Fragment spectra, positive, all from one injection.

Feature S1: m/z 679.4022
[86.096,398] (C5H12N+)
[120.081,999] (C8H10N+)
[121.084,41]
[173.128,478] (C8H17N2O2+)
[199.180,92] (C11H23N2O+)
[201.123,544] (C9H17N2O3+)
[219.134,49] (C9H19N2O4+)
[227.175,54] (C12H23N2O2+)
[233.165,184] (C14H21N2O+)
[261.160,135] (C15H21N2O2+)
[296.197,37]
[303.169,136] (C17H23N2O3+)
[330.180,52] (C18H24N3O3+)
[348.192,530] (C18H26N3O4+)
[349.196,52]
[374.243,27]
[416.255,27]
[433.281,65]
[443.265,69]
[461.276,242]
[462.279,34]
[574.362,33]
Likely formula C33H54N6O9 ([M+H]+, ion C33H55N6O9+). Class: Polypeptides. Estimated probability 0.99. Observed at 3.7 min.

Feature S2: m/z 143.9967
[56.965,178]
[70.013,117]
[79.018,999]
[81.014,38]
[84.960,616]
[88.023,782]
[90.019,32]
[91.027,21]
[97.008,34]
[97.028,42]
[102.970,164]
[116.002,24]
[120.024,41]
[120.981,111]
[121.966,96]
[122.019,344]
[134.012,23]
Unknown. Observed at 4.4 min.

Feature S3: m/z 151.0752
[79.054,34]
[88.023,20]
[91.054,108] (C7H7+ (loss of C2H4O2))
[105.070,119] (C8H9+ (loss of CH2O2))
[107.085,999] (C8H11+ (loss of CO2))
[108.089,52]
[109.065,86] (C7H9O+ (loss of C2H2O))
[119.060,24]
[133.065,52] (C9H9O+ (loss of H2O))
[151.075,84] (precursor)
Likely formula C9H10O2 ([M+H]+, ion C9H11O2+). Class: Benzene and substituted derivatives. Estimated probability 0.99. Observed at 4.1 min.
Chance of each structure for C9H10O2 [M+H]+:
- 0.23 3,4-Dimethylbenzoic acid, Cc1ccc(C(=O)O)cc1C
- 0.09 Hydrocinnamic acid, O=C(O)CCc1ccccc1
- 0.08 3,5-dimethylbenzoic acid, Cc1cc(C)cc(C(=O)O)c1
- 0.07 2,3-dimethylbenzoic acid, Cc1cccc(C(=O)O)c1C
- 0.05 2,4-dimethylbenzoic acid, Cc1ccc(C(=O)O)c(C)c1
- 0.48 not listed

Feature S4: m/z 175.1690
[55.055,438] (C4H7+)
[57.070,222] (C4H9+)
[59.050,22]
[69.070,377] (C5H9+)
[83.086,999] (C6H11+ (loss of C4H12O2))
[84.960,89]
[87.044,20]
[92.950,32]
[97.101,303] (C7H13+ (loss of C3H10O2))
[105.943,21]
[106.992,77]
[113.964,28]
[116.002,29]
[125.002,194]
[126.955,24]
[133.101,26]
[134.012,35]
[151.938,46]
[158.003,31]
[159.969,22]
[166.029,28]
[171.032,21]
Likely formula C10H22O2 ([M+H]+, ion C10H23O2+). Class: Fatty Acyls. Estimated probability 0.98. Observed at 3.9 min.
Chance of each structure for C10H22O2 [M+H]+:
- 0.07 1,10-Decanediol, OCCCCCCCCCCO
- 0.04 3,7-dimethyloctane-1,7-diol, CC(CCO)CCCC(C)(C)O
- 0.89 not listed

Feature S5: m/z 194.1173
[57.070,15]
[58.066,176] (C3H8N+)
[67.055,24] (C5H7+)
[79.054,15]
[81.034,14]
[81.070,60] (C6H9+)
[89.060,48]
[93.070,18]
[95.086,38] (C7H11+ (loss of C4H5NO2))
[107.049,15]
[107.085,37] (C8H11+ (loss of C3H5NO2))
[111.968,38]
[121.101,12]
[129.979,14]
[133.101,21]
[135.044,581] (C8H7O2+ (loss of C3H9N))
[135.117,12]
[138.066,21]
[149.133,17]
[155.975,12]
[170.972,17]
[194.118,999] (precursor)
The ion is C11H16NO2+. Estimated probability 1.00. Observed at 4.7 min.
Chance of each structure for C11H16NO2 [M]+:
- 0.30 (4-carboxyphenyl)methyl-trimethylazanium, C[N+](C)(C)Cc1ccc(C(=O)O)cc1
- 0.70 not listed

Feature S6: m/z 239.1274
[57.034,43] (C3H5O+)
[59.050,802] (C3H7O+)
[89.060,28]
[95.049,24]
[105.033,999] (C7H5O+)
[106.037,21]
[163.075,811] (C10H11O2+ (loss of C3H8O2))
[164.078,23]
Likely formula C13H18O4 ([M+H]+, ion C13H19O4+). Estimated probability 0.98. Observed at 4.3 min.
Chance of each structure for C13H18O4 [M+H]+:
- 0.14 2-[2-(2-methoxyethoxy)ethoxy]-1-phenylethanone, COCCOCCOCC(=O)c1ccccc1
- 0.09 1-(2-hydroxypropoxy)propan-2-yl benzoate, CC(O)COCC(C)OC(=O)c1ccccc1
- 0.77 not listed

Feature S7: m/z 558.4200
[57.034,62] (C3H5O+)
[59.050,999] (C3H7O+)
[89.059,24]
[115.075,34]
[117.091,448] (C6H13O2+)
[133.086,23]
[155.070,180] (C8H11O3+)
[156.074,35]
[175.133,128] (C9H19O3+)
[233.175,59] (C12H25O4+)
Best structure, with high confidence: PPG (9), CC(O)COC(C)COC(C)COC(C)COC(C)COC(C)COC(C)COC(C)COC(C)CO (C27H56O10, [M+NH4]+). Class: Organooxygen compounds. Estimated probability 0.95. Observed at 4.8 min.
Chance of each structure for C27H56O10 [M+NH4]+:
- 0.95 PPG (9), CC(O)COC(C)COC(C)COC(C)COC(C)COC(C)COC(C)COC(C)COC(C)CO
- 0.05 not listed

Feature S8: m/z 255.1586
[57.070,87] (C4H9+)
[83.086,25]
[95.085,45] (C7H11+)
[109.101,164] (C8H13+)
[111.081,27]
[123.117,23]
[125.096,38]
[135.080,33]
[137.096,63] (C9H13O+)
[139.075,106] (C8H11O2+)
[149.132,108] (C11H17+)
[151.112,23]
[151.148,117] (C11H19+)
[153.091,25]
[167.143,82] (C11H19O+ (loss of C3H4O3))
[175.148,22]
[191.143,35]
[193.159,32]
[195.138,999] (C12H19O2+ (loss of C2H4O2))
[196.141,55]
[232.929,23]
[255.159,76] (precursor)
The ion is C14H23O4+. Estimated probability 0.99. Observed at 4.7 min.

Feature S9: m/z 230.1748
[67.055,30]
[69.070,75] (C5H9+)
[81.070,73] (C6H9+)
[83.086,107] (C6H11+)
[93.070,58] (C7H9+)
[95.086,51] (C7H11+)
[97.064,42] (C6H9O+)
[100.076,34]
[107.086,55] (C8H11+)
[109.101,38]
[111.081,37]
[121.101,49] (C9H13+)
[149.133,245] (C11H17+ (loss of CH7NO3))
[159.117,45] (C12H15+ (loss of H9NO3))
[166.159,308] (C11H20N+ (loss of CH2O2 + H2O))
[167.143,107] (C11H19O+ (loss of CH5NO2))
[177.127,28]
[184.169,72] (C11H22NO+ (loss of CH2O2))
[194.154,53] (C12H20NO+ (loss of 2 H2O))
[195.138,27]
[212.165,999] (C12H22NO2+ (loss of H2O))
[213.168,49]
Likely formula C12H23NO3 ([M+H]+, ion C12H24NO3+). Class: Fatty Acyls. Estimated probability 0.98. Observed at 4.0 min.
Chance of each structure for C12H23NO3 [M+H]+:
- 0.21 12-amino-12-oxododecanoic acid, NC(=O)CCCCCCCCCCC(=O)O (in silico)
- 0.79 not listed

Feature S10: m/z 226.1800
[55.055,112] (C4H7+)
[57.070,102] (C4H9+)
[67.055,132] (C5H7+)
[69.070,153] (C5H9+)
[81.070,329] (C6H9+)
[83.086,354] (C6H11+)
[93.070,145] (C7H9+)
[95.086,297] (C7H11+)
[97.065,90] (C6H9O+)
[97.101,221] (C7H13+)
[107.086,226] (C8H11+)
[111.080,102] (C7H11O+)
[114.091,74] (C6H12NO+)
[121.101,231] (C9H13+)
[124.112,110] (C8H14N+)
[162.007,95]
[163.148,427] (C12H19+ (loss of CH5NO2))
[173.132,105]
[180.175,875] (C12H22N+ (loss of CH2O2))
[181.159,135] (C12H21O+ (loss of CH3NO))
[198.185,116]
[226.180,999] (precursor)
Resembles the [M+H-H2O]+ spectrum of FA 13:1;O2 (m/z 227.1642); the precursor differs by +HN -O. Ion formula C13H24NO2+. Reads as O replaced by NH (such as acid to amide). Treat the relationship as a lead only. Observed at 4.4 min.

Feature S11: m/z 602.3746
[73.029,40]
[87.044,47] (C4H7O2+)
[89.060,346] (C4H9O2+)
[97.101,45] (C7H13+)
[125.096,64] (C8H13O+)
[133.086,171] (C6H13O3+)
[177.112,55] (C8H17O4+)
[215.128,999] (C11H19O4+)
[216.132,45]
[259.153,132] (C13H23O5+)
[303.179,108] (C15H27O6+)
[347.209,45]
[567.336,39]
Likely formula C27H52O13 ([M+NH4]+, ion C27H56NO13+). Estimated probability 0.98. Observed at 4.1 min.
Chance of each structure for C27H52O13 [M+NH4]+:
- 0.15 O=C(O)CCCCCCCC(=O)OCCOCCOCCOCCOCCOCCOCCOCCOCCO (in silico)
- 0.07 O=C(CCCCCCCC(=O)OCCOCCOCCOCCOCCO)OCCOCCOCCOCCO (in silico)
- 0.78 not listed

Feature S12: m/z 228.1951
[55.055,295] (C4H7+)
[67.054,333] (C5H7+)
[69.070,244] (C5H9+)
[81.070,386] (C6H9+)
[83.086,493] (C6H11+)
[85.065,76] (C5H9O+)
[95.085,999] (C7H11+)
[97.065,79] (C6H9O+)
[97.101,361] (C7H13+)
[109.101,610] (C8H13+)
[111.081,143] (C7H11O+)
[119.085,97] (C9H11+)
[128.951,152]
[133.101,213] (C10H13+ (loss of C3H13NO2))
[146.962,82]
[147.117,210] (C11H15+ (loss of C2H11NO2))
[149.133,77] (C11H17+ (loss of C2H9NO2))
[163.940,168]
[175.148,510] (C13H19+ (loss of 2 H2O + NH3))
[181.951,231]
[193.159,263] (C13H21O+ (loss of H2O + NH3))
[228.197,85] (precursor)
The ion is C13H26NO2+. Estimated probability 1.00. Observed at 4.7 min.

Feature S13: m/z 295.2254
[55.055,104] (C4H7+)
[57.070,116] (C4H9+)
[67.055,328] (C5H7+)
[69.070,267] (C5H9+)
[71.086,125] (C5H11+)
[81.070,134] (C6H9+)
[93.070,259] (C7H9+)
[95.085,303] (C7H11+)
[97.065,102] (C6H9O+)
[107.085,312] (C8H11+)
[109.101,326] (C8H13+)
[121.101,150] (C9H13+)
[125.096,117] (C8H13O+)
[133.102,104] (C10H13+)
[147.117,120] (C11H15+)
[151.111,105] (C10H15O+)
[165.127,133] (C11H17O+)
[171.115,100]
[195.138,999] (C12H19O2+)
[255.160,349]
[277.215,549] (C18H29O2+ (loss of H2O))
[295.225,514] (precursor)
The ion is C18H31O3+. Estimated probability 1.00. Observed at 4.7 min.

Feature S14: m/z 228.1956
[67.055,51] (C5H7+)
[69.070,17] (C5H9+)
[70.065,56] (C4H8N+)
[81.070,110] (C6H9+)
[83.086,15] (C6H11+)
[86.097,20] (C5H12N+)
[93.069,14] (C7H9+)
[95.085,54] (C7H11+)
[100.076,36] (C5H10NO+)
[107.086,14] (C8H11+)
[108.081,15] (C7H10N+)
[121.101,16] (C9H13+)
[123.117,39] (C9H15+)
[123.946,15]
[126.091,15] (C7H12NO+)
[147.117,77] (C11H15+ (loss of C2H11NO2))
[163.940,62]
[165.127,47] (C11H17O+ (loss of C2H9NO))
[181.950,54]
[186.958,14]
[210.185,133] (C13H24NO+ (loss of H2O))
[228.196,999] (precursor)
The ion is C13H26NO2+. Estimated probability 0.96. Observed at 4.0 min.

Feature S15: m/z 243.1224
[55.055,58] (C4H7+)
[57.007,36]
[59.050,976] (C3H7O+)
[70.975,42]
[71.050,56] (C4H7O+)
[79.054,51] (C6H7+)
[81.070,81] (C6H9+)
[95.049,40] (C6H7O+)
[95.086,173] (C7H11+)
[97.065,83] (C6H9O+)
[103.075,208] (C5H11O2+)
[109.028,255] (C6H5O2+)
[111.119,46]
[123.117,60] (C9H15+)
[131.974,86]
[139.142,40]
[140.047,46]
[141.055,173] (C7H9O3+)
[159.969,81]
[177.980,46]
[185.081,221] (C9H13O4+ (loss of C3H6O))
[243.123,999] (precursor)
The ion is C12H19O5+. Estimated probability 0.99. Observed at 4.9 min.

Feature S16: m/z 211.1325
[55.055,227] (C4H7+)
[67.055,207] (C5H7+)
[69.070,167] (C5H9+)
[79.054,280] (C6H7+)
[81.034,999] (C5H5O+)
[81.070,310] (C6H9+)
[83.049,289] (C5H7O+)
[83.086,582] (C6H11+)
[91.054,320] (C7H7+)
[93.070,176] (C7H9+)
[95.049,397] (C6H7O+)
[105.034,383] (C7H5O+)
[105.070,210] (C8H9+)
[119.086,219] (C9H11+ (loss of C3H8O3))
[129.070,171] (C10H9+ (loss of C2H10O3))
[131.085,175] (C10H11+ (loss of C2H8O3))
[147.117,292] (C11H15+ (loss of CH2O2 + H2O))
[149.060,343] (C9H9O2+ (loss of C3H10O))
[157.101,250] (C12H13+ (loss of 3 H2O))
[175.112,297] (C12H15O+ (loss of 2 H2O))
[193.122,633] (C12H17O2+ (loss of H2O))
[211.133,269] (precursor)
The ion is C12H19O3+. Estimated probability 1.00. Observed at 4.6 min.
Chance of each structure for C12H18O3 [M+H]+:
- 0.47 2-furan-octanoic acid, O=C(O)CCCCCCCc1ccco1
- 0.53 not listed

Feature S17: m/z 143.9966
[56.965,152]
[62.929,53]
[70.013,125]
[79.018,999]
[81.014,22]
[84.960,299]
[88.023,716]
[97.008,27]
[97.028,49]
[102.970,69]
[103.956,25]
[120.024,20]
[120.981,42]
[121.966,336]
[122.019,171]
Unassigned. Observed at 4.9 min.

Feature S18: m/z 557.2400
[71.050,51] (C4H7O+)
[75.044,72] (C3H7O2+)
[81.034,90] (C5H5O+)
[85.028,145] (C4H5O2+)
[87.044,54] (C4H7O2+)
[95.049,219] (C6H7O+)
[99.044,296] (C5H7O2+)
[109.028,114] (C6H5O2+)
[111.044,63] (C6H7O2+)
[113.060,55] (C6H9O2+)
[125.060,125] (C7H9O2+)
[127.039,53] (C6H7O3+)
[127.076,93] (C7H11O2+)
[141.055,241] (C7H9O3+)
[155.070,999] (C8H11O3+)
[156.073,28]
[159.065,69] (C7H11O4+)
[173.081,90] (C8H13O4+)
[191.091,23]
[205.107,22]
The ion is C23H41O15+. Estimated probability 0.97. Observed at 5.1 min.

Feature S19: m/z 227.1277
[67.055,93] (C5H7+)
[69.070,60] (C5H9+)
[79.054,138] (C6H7+)
[81.070,155] (C6H9+)
[83.086,147] (C6H11+)
[84.960,124]
[93.070,279] (C7H9+)
[95.049,54] (C6H7O+)
[95.086,378] (C7H11+)
[99.044,58] (C5H7O2+)
[107.049,83] (C7H7O+)
[107.086,246] (C8H11+)
[119.086,121] (C9H11+)
[121.065,54] (C8H9O+)
[121.101,184] (C9H13+)
[125.060,56] (C7H9O2+)
[135.117,679] (C10H15+ (loss of C2H4O4))
[145.101,387] (C11H13+ (loss of CH6O4))
[162.007,106]
[163.112,999] (C11H15O+ (loss of CH2O2 + H2O))
[181.122,167] (C11H17O2+ (loss of CH2O2))
[227.128,886] (precursor)
The ion is C12H19O4+. Estimated probability 1.00. Observed at 3.9 min.

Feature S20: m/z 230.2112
[55.055,217] (C4H7+)
[57.070,224] (C4H9+)
[69.070,535] (C5H9+)
[71.086,137] (C5H11+)
[81.070,345] (C6H9+)
[83.086,442] (C6H11+)
[93.070,158] (C7H9+)
[95.085,466] (C7H11+)
[97.065,198] (C6H9O+)
[97.101,582] (C7H13+)
[107.085,252] (C8H11+)
[109.101,179] (C8H13+)
[111.080,197] (C7H11O+)
[111.117,186] (C8H15+)
[121.101,444] (C9H13+)
[125.096,213] (C8H13O+)
[135.117,308] (C10H15+ (loss of C3H13NO2))
[139.112,187]
[177.164,999] (C13H21+ (loss of 2 H2O + NH3))
[195.174,545] (C13H23O+ (loss of H2O + NH3))
[212.201,265] (C13H26NO+ (loss of H2O))
[230.212,133] (precursor)
The ion is C13H28NO2+. Class: Fatty Acyls. Estimated probability 0.99. Observed at 4.5 min.

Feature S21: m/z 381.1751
[59.050,30]
[71.049,45] (C4H7O+)
[75.044,112] (C3H7O2+)
[81.034,71] (C5H5O+)
[85.028,159] (C4H5O2+)
[87.044,44] (C4H7O2+)
[95.049,280] (C6H7O+)
[97.028,31]
[97.065,51] (C6H9O+)
[99.044,350] (C5H7O2+)
[109.028,79] (C6H5O2+)
[111.044,64] (C6H7O2+)
[113.060,44] (C6H9O2+)
[125.060,175] (C7H9O2+)
[127.039,87] (C6H7O3+)
[127.075,122] (C7H11O2+)
[141.055,140] (C7H9O3+)
[155.070,999] (C8H11O3+)
[156.074,37]
[159.065,58] (C7H11O4+)
[173.081,72] (C8H13O4+)
The ion is C16H29O10+. Estimated probability 0.98. Observed at 5.0 min.
Chance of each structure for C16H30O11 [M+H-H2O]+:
- 0.30 COCC1OC(OC2C(COC)OC(O)C(OC)C2O)C(OC)C(O)C1O
- 0.12 COCC1OC(OC2C(COC)OC(O)C(O)C2OC)C(O)C(OC)C1O
- 0.58 not listed

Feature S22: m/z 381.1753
[75.044,82] (C3H7O2+)
[84.086,53]
[85.028,72] (C4H5O2+)
[87.044,59] (C4H7O2+)
[95.049,350] (C6H7O+)
[99.044,398] (C5H7O2+)
[125.060,143] (C7H9O2+)
[127.075,104] (C7H11O2+)
[141.055,106] (C7H9O3+)
[155.070,999] (C8H11O3+)
[164.882,65]
[275.916,59]
The ion is C16H29O10+. Estimated probability 0.98. Observed at 4.5 min.
Chance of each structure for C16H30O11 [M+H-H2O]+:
- 0.30 COCC1OC(OC2C(COC)OC(O)C(OC)C2O)C(OC)C(O)C1O
- 0.12 COCC1OC(OC2C(COC)OC(O)C(O)C2OC)C(O)C(OC)C1O
- 0.58 not listed

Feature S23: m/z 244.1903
[57.070,27]
[67.055,34]
[69.070,37]
[81.070,104] (C6H9+)
[83.086,107] (C6H11+)
[93.070,38]
[95.085,91] (C7H11+)
[97.101,63] (C7H13+)
[100.076,27]
[107.085,71] (C8H11+)
[111.080,40] (C7H11O+)
[121.101,65] (C9H13+)
[124.112,31]
[163.148,166] (C12H19+ (loss of CH7NO3))
[173.133,52] (C13H17+ (loss of H9NO3))
[180.175,328] (C12H22N+ (loss of CH2O2 + H2O))
[181.159,70] (C12H21O+ (loss of CH5NO2))
[198.185,63] (C12H24NO+ (loss of CH2O2))
[208.170,52] (C13H22NO+ (loss of 2 H2O))
[226.180,999] (C13H24NO2+ (loss of H2O))
[226.217,41]
[227.184,64]
Likely formula C13H25NO3 ([M+H]+, ion C13H26NO3+). Class: Fatty Acyls. Estimated probability 0.99. Observed at 4.4 min.
Chance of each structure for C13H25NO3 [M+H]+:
- 0.21 13-amino-13-oxotridecanoic acid, NC(=O)CCCCCCCCCCCC(=O)O (in silico)
- 0.79 not listed

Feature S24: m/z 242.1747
[56.050,15] (C3H6N+)
[67.055,49] (C5H7+)
[69.070,29] (C5H9+)
[70.065,149] (C4H8N+)
[81.070,17] (C6H9+)
[88.076,110] (C4H10NO+)
[95.085,17] (C7H11+)
[98.060,109] (C5H8NO+)
[100.076,18] (C5H10NO+)
[108.081,25] (C7H10N+)
[109.101,125] (C8H13+)
[111.117,20] (C8H15+)
[114.055,68] (C5H8NO2+)
[119.085,17] (C9H11+)
[126.092,21] (C7H12NO+)
[137.096,30] (C9H13O+)
[164.144,16] (C11H18N+ (loss of C2H6O3))
[206.154,35] (C13H20NO+ (loss of 2 H2O))
[214.180,22] (C12H24NO2+ (loss of CO))
[224.165,358] (C13H22NO2+ (loss of H2O))
[225.168,29]
[242.175,999] (precursor)
The ion is C13H24NO3+. Estimated probability 1.00. Observed at 3.9 min.

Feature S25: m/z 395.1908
[71.049,41] (C4H7O+)
[75.044,81] (C3H7O2+)
[81.034,56] (C5H5O+)
[85.029,36]
[95.049,268] (C6H7O+)
[97.065,38]
[99.044,372] (C5H7O2+)
[109.029,29]
[111.044,42] (C6H7O2+)
[113.060,38]
[125.060,163] (C7H9O2+)
[127.075,98] (C7H11O2+)
[141.055,103] (C7H9O3+)
[155.070,999] (C8H11O3+)
[156.074,53]
[173.081,97] (C8H13O4+)
Likely formula C17H30O10 ([M+H]+, ion C17H31O10+). Estimated probability 0.80. Observed at 5.2 min.
Chance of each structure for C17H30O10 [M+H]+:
- 0.10 COCC1OC(OC2C3COC(O3)C(OC)C2OC)C(OC)C(OC)C1O (in silico)
- 0.03 COCC1OC(OC2C3COC(O3)C(O)C2OC)C(OC)C(OC)C1OC (in silico)
- 0.03 COCC1OC(OC2C=C(OC)C(O)OC2CO)C(OC)C(OC)C1OC
- 0.03 COCC1OC(OC2C3COC(O3)C(OC)C2OC)C(O)C(OC)C1OC (in silico)
- 0.81 not listed

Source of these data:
Source: Homo sapiens
Mass spectrometer: Q Exactive
Study design: Human samples (likely saliva cortisol series) collected at several times of day and profiled by untargeted LC-MS as part of a SEED project. The design supports comparing collection time points within the same subject.
Preparation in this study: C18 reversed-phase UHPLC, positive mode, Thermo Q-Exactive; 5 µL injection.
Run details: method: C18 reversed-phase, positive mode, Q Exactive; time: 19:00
Dataset: SEED - - part 1 Jan 2018
Tags: SEED, Human
Accession: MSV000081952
